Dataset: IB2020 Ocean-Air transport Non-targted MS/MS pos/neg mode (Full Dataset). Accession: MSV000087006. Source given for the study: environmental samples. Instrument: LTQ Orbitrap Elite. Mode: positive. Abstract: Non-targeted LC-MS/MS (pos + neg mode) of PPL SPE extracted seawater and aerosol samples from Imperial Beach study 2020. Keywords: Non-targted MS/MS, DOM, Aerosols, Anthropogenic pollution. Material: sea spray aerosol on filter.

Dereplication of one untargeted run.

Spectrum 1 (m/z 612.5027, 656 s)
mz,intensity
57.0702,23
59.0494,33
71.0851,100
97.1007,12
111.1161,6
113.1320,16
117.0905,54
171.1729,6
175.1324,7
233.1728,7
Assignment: C32H70NO9+; most likely C32H66O9 as [M+NH4]+. No structure assigned. Confidence 0.96.
Candidates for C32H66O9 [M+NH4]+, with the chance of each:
  CCCCCCCCOCC(C)OCC(C)OCC(C)OCC(C)OCC(C)OCC(C)OCC(C)OCC(C)O (in silico): 11%
  CCCCC(CC)COCC(C)OCC(C)OCC(C)OCC(C)OCC(C)OCC(C)OCC(C)OCC(C)O (in silico): 5%
  something else: 84%
Assigned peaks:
  m/z 175.1324 C9H19O3+
  m/z 117.0905 C6H13O2+
  m/z 113.1320 C8H17+
  m/z 111.1161 C8H15+
  m/z 97.1007 C7H13+
  m/z 71.0851 C5H11+
  m/z 59.0494 C3H7O+
  m/z 57.0702 C4H9+

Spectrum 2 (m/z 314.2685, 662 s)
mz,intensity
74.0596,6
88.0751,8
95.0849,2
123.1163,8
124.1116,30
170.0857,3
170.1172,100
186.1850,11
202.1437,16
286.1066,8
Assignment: Ion formula C18H36NO3+; adduct and structure open. Confidence 0.99.
Assigned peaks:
  m/z 202.1437 C10H20NO3+
  m/z 186.1850 C11H24NO+
  m/z 170.1172 C9H16NO2+
  m/z 124.1116 C8H14N+
  m/z 123.1163 C9H15+
  m/z 88.0751 C4H10NO+
  m/z 74.0596 C3H8NO+

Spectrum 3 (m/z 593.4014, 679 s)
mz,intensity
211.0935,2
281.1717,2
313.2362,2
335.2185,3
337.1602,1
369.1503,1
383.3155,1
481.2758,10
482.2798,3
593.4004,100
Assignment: C32H58NaO8+; most likely C32H58O8 as [M+Na]+. No structure assigned. Confidence 0.98.
Assigned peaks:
  m/z 593.4004 precursor
  m/z 481.2758 C24H42NaO8+
  m/z 383.3155 C23H43O4+
  m/z 369.1503 C16H26NaO8+
  m/z 335.2185 C18H32NaO4+
  m/z 313.2362 C18H33O4+
  m/z 281.1717 C14H26NaO4+
  m/z 211.0935 C9H16NaO4+

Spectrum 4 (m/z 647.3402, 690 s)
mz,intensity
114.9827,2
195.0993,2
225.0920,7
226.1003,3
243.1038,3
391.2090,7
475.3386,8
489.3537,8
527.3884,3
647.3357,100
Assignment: Not annotated.

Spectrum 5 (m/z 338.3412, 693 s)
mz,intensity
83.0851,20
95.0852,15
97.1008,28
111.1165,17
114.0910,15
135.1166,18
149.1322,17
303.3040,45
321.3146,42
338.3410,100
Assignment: [M+H]+ of FA 22:1 amide, C22H43NO; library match, given at the level the spectrum supports. (fatty acid amide).
Assigned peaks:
  m/z 338.3410 precursor
  m/z 321.3146 C22H41O+ loss of NH3
  m/z 303.3040 C22H39+ loss of H2O + NH3
  m/z 149.1322 C11H17+
  m/z 135.1166 C10H15+
  m/z 114.0910 C6H12NO+
  m/z 111.1165 C8H15+
  m/z 97.1008 C7H13+
  m/z 95.0852 C7H11+
  m/z 83.0851 C6H11+

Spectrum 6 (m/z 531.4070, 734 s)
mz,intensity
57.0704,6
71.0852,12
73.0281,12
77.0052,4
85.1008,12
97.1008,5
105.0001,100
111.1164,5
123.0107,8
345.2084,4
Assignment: C30H58O5S, [M+H]+: CCCCCCCCCCCCOC(=O)CCSCCC(=O)OCCCCCCC(O)CCCCC or an isomer (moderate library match). Chain, branch and double-bond positions are not determined. Compound class: Carboxylic acids and derivatives.
Assigned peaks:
  m/z 345.2084 C18H33O4S+
  m/z 123.0107 C3H7O3S+
  m/z 111.1164 C8H15+
  m/z 105.0001 C3H5O2S+
  m/z 97.1008 C7H13+
  m/z 85.1008 C6H13+
  m/z 77.0052 C2H5OS+
  m/z 73.0281 C3H5O2+
  m/z 71.0852 C5H11+

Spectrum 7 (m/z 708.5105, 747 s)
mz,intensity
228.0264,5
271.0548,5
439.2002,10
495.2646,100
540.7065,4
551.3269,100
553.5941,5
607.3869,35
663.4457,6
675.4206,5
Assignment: Unknown.

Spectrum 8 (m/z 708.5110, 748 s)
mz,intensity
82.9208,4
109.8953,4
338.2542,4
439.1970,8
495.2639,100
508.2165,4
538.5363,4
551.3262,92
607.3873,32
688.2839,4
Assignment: No annotation.

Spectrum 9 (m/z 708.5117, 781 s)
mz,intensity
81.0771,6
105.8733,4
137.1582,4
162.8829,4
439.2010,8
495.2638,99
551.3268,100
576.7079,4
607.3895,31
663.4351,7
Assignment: Unassigned.

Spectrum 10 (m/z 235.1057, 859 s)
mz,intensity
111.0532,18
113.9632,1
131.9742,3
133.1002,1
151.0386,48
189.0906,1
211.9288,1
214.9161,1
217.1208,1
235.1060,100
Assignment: No confident match or formula.

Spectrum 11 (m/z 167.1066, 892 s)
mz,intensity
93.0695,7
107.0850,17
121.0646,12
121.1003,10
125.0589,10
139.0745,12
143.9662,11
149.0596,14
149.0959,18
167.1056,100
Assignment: C10H15O2+; most likely C10H14O2 as [M+H]+. No structure assigned. Confidence 0.95.
Candidates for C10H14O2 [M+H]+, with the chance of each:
  Camphorquinone, CC12CCC(C(=O)C1=O)C2(C)C: 7%
  Oxocamphor, CC1(C)C2CCC1(C=O)C(=O)C2: 4%
  C=C(C)C1CC(=O)C2(C)OC2C1: 4%
  6a-hydroxy-3,6-dimethyl-1,3,3a,4-tetrahydropentalen-2-one, CC1=CCC2C(C)C(=O)CC12O: 3%
  something else: 82%
Assigned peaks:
  m/z 167.1056 precursor
  m/z 149.0959 C10H13O+ loss of H2O
  m/z 139.0745 C8H11O2+ loss of C2H4
  m/z 125.0589 C7H9O2+ loss of C3H6
  m/z 121.1003 C9H13+ loss of CH2O2
  m/z 121.0646 C8H9O+ loss of C2H6O
  m/z 107.0850 C8H11+ loss of C2H4O2
  m/z 93.0695 C7H9+ loss of C3H6O2
